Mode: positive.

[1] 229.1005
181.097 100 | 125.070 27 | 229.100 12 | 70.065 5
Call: Likely formula C10H16N2O2S ([M+H]+, ion C10H17N2O2S+). Eluted at 1.1 min.
Candidates for C10H16N2O2S [M+H]+, with the chance of each: cyclo(methionylpropyl), CSCCC1NC(=O)C2CCCN2C1=O: 0.36; other: 0.64
Peaks: 229.100: precursor; 181.097: C9H13N2O2+ (loss of CH4S); 125.070: C6H9N2O+; 70.065: C4H8N+

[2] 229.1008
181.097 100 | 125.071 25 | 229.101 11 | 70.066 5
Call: Likely formula C10H16N2O2S ([M+H]+, ion C10H17N2O2S+). Eluted at 2.3 min.
Candidates for C10H16N2O2S [M+H]+, with the chance of each: cyclo(methionylpropyl), CSCCC1NC(=O)C2CCCN2C1=O: 0.56; other: 0.44
Peaks: 229.101: precursor; 181.097: C9H13N2O2+ (loss of CH4S); 125.071: C6H9N2O+; 70.066: C4H8N+

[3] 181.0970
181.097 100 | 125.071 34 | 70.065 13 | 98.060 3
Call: Composition C9H13N2O2+; not identified further. Eluted at 3.1 min.
Peaks: 181.097: precursor; 125.071: C6H9N2O+ (loss of C3H4O); 98.060: C5H8NO+ (loss of C4H5NO); 70.065: C4H8N+

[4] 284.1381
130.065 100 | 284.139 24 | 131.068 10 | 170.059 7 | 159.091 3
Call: [M+H]+ of C16H17N3O2: cyclo(L-Trp-L-Pro), O=C1NC(Cc2c[nH]c3ccccc23)C(=O)N2CCCC12, or an isomer much like it. Class: Carboxylic acids and derivatives. Eluted at 5.1 min.
Candidates for C16H17N3O2 [M+H]+, with the chance of each: cyclo(L-Trp-L-Pro), O=C1NC(Cc2c[nH]c3ccccc23)C(=O)N2CCCC12: 0.99; other: 0.01
Peaks: 284.139: precursor; 170.059: C11H8NO+; 130.065: C9H8N+

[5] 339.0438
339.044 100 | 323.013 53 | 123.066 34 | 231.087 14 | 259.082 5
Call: [M+H]+ of C13H15BrN4O2: Brodimoprim, COc1cc(Cc2cnc(N)nc2N)cc(OC)c1Br, or an isomer much like it. Eluted at 5.3 min.
Candidates for C13H15BrN4O2 [M+H]+, with the chance of each: Brodimoprim, COc1cc(Cc2cnc(N)nc2N)cc(OC)c1Br: 0.44; COc1cc(Cc2cnc(N)nc2N)cc(Br)c1OC: 0.34; COc1cc(Br)c(Cc2cnc(N)nc2N)cc1OC: 0.04; other: 0.18
Peaks: 339.044: precursor; 323.013: C12H12BrN4O2+ (loss of CH4); 231.087: C11H11N4O2+; 123.066: C5H7N4+

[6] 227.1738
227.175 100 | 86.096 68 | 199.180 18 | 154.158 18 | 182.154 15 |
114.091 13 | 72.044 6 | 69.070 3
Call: Composition C12H23N2O2+; not identified further. Class: Carboxylic acids and derivatives. Eluted at 5.8 min.
Peaks: 227.175: precursor; 199.180: C11H23N2O+ (loss of CO); 182.154: C11H20NO+ (loss of CH3NO); 154.158: C10H20N+ (loss of C2H3NO2); 114.091: C6H12NO+; 86.096: C5H12N+; 72.044: C3H6NO+; 69.070: C5H9+

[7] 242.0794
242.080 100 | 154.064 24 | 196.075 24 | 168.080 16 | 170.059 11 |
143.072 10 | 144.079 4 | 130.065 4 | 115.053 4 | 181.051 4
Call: Likely formula C14H11NO3 ([M+H]+, ion C14H12NO3+). Eluted at 6.9 min.
Peaks: 242.080: precursor; 196.075: C13H10NO+ (loss of CH2O2); 170.059: C11H8NO+ (loss of C3H4O2); 168.080: C12H10N+ (loss of C2H2O3); 154.064: C11H8N+ (loss of C3H4O3); 144.079: C10H10N+ (loss of C4H2O3); 130.065: C9H8N+; 115.053: C9H7+

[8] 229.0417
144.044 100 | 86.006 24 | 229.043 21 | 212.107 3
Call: Likely formula C12H8N2OS ([M+H]+, ion C12H9N2OS+). Class: Indoles and derivatives. Eluted at 8.1 min.
Candidates for C12H8N2OS [M+H]+, with the chance of each: Indothiazinone, O=C(c1nccs1)c1c[nH]c2ccccc12: 0.30; O=C(c1cncs1)c1c[nH]c2ccccc12 (in silico): 0.06; other: 0.64
Peaks: 229.043: precursor; 144.044: C9H6NO+ (loss of C3H3NS); 86.006: C3H4NS+

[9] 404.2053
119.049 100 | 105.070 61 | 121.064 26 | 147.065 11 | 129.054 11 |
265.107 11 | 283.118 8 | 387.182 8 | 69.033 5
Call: Likely formula C22H26O6 ([M+NH4]+, ion C22H30NO6+). Eluted at 9.3 min.
Candidates for C22H26O6 [M+NH4]+, with the chance of each: Cc1ccc(C2OC3COC(c4ccc(C)cc4)OC3C(C(O)CO)O2)cc1: 0.44; Cc1ccc(C2OCC(C(O)C(O)C3COC(c4ccc(C)cc4)O3)O2)cc1: 0.07; Cc1ccc(C2OCC(C3OC(c4ccc(C)cc4)OC3C(O)CO)O2)cc1: 0.04; Cc1cccc(C2OC3COC(c4cccc(C)c4)OC3C(C(O)CO)O2)c1: 0.03; other: 0.42
Peaks: 387.182: C22H27O6+ (loss of NH3); 283.118: C14H19O6+; 265.107: C14H17O5+; 147.065: C6H11O4+; 129.054: C6H9O3+; 121.064: C8H9O+; 119.049: C8H7O+; 105.070: C8H9+; 69.033: C4H5O+

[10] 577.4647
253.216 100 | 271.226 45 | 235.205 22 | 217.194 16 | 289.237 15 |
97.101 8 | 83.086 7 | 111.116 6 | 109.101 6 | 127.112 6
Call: Composition C32H65O8+; not identified further. Eluted at 9.3 min.
Peaks: 289.237: C16H33O4+; 271.226: C16H31O3+; 253.216: C16H29O2+; 235.205: C16H27O+; 217.194: C16H25+; 127.112: C8H15O+; 111.116: C8H15+; 109.101: C8H13+; 97.101: C7H13+; 83.086: C6H11+

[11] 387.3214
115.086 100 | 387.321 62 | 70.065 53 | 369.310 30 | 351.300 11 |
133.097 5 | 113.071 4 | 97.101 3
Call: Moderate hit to 3-hydroxyhexadecanoyl ornithine, CCCCCCCCCCCCCC(O)CC(=O)NC(CCCN)C(=O)O; C21H42N2O4 as [M+H]+. The formula is firmer than the structure. The spectrum does not place double bonds or branches. Eluted at 10.4 min.
Peaks: 387.321: precursor; 369.310: C21H41N2O3+ (loss of H2O); 351.300: C21H39N2O2+ (loss of 2 H2O); 133.097: C5H13N2O2+; 115.086: C5H11N2O+; 113.071: C5H9N2O+; 97.101: C7H13+; 70.065: C4H8N+

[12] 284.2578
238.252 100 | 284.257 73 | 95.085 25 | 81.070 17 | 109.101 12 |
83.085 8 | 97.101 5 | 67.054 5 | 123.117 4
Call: Likely formula C17H33NO2 ([M+H]+, ion C17H34NO2+). Eluted at 10.6 min.
Candidates for C17H33NO2 [M+H]+, with the chance of each: CCCCCCCCCCCC1CCCC(C(=O)O)N1 (in silico): 0.09; CCCCCCC=CCCCCCCCC(N)C(=O)O (in silico): 0.08; 5-dodecylpyrrolidine-2-carboxylic acid, CCCCCCCCCCCCC1CCC(C(=O)O)N1: 0.08; other: 0.75
Peaks: 284.257: precursor; 238.252: C16H32N+ (loss of CH2O2); 123.117: C9H15+; 109.101: C8H13+; 97.101: C7H13+; 95.085: C7H11+; 83.085: C6H11+; 81.070: C6H9+; 67.054: C5H7+

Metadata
Source: Burkholderia multivorans
Acquired on: impact II
Medium: LB
Strain: CF1
Time: 24 h
Extract: ethyl acetate
Project: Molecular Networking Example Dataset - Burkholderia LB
Tags: Burkholderia, ornibactin
